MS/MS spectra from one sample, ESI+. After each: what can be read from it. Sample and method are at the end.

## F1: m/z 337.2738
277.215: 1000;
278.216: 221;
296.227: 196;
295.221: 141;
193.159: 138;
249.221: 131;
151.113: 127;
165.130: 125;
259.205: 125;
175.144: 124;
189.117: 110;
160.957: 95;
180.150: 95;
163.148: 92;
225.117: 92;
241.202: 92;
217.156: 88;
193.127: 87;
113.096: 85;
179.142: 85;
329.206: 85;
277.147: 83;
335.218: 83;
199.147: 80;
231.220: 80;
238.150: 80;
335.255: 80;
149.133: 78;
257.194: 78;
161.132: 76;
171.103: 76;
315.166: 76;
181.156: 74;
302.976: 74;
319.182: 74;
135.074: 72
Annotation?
The ion is C21H37O3+. (p = 0.95). Eluted at 503 s.
Peaks:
  113.096 = C7H13O+
  149.133 = C11H17+
  151.113 = C10H15O+
  161.132 = C12H17+
  163.148 = C12H19+
  171.103 = C9H15O3+
  179.142 = C12H19O+
  193.159 = C13H21O+
  249.221 = C17H29O+ (loss of C4H8O2)
  259.205 = C18H27O+ (loss of C3H10O2)
  277.215 = C18H29O2+ (loss of C3H8O)

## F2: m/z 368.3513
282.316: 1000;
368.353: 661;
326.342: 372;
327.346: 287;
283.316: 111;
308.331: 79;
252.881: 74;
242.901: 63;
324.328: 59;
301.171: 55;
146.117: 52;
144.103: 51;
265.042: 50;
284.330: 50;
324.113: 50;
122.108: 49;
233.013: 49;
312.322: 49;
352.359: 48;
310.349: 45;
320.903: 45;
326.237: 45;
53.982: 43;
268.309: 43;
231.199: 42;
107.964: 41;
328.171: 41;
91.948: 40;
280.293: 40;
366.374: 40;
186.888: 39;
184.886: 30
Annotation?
The ion is C23H46NO2+. (p = 0.99). Eluted at 672 s.
Peaks:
  144.103 = C7H14NO2+
  146.117 = C7H16NO2+
  282.316 = C19H40N+ (loss of C4H6O2)
  284.330 = C19H42N+ (loss of C4H4O2)
  308.331 = C21H42N+ (loss of C2H4O2)
  310.349 = C21H44N+ (loss of C2H2O2)
  312.322 = C20H42NO+ (loss of C3H4O)
  324.328 = C21H42NO+ (loss of C2H4O)
  326.342 = C21H44NO+ (loss of C2H2O)
  368.353 = precursor

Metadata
Organism or sample type: Cyanobacteria
Instrument: maXis
Preparation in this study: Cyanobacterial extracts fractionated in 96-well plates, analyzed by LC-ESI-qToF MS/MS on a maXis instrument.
Method: LC-ESI-qToF MS/MS, maXis
Study: Cyanobacteria
Accession: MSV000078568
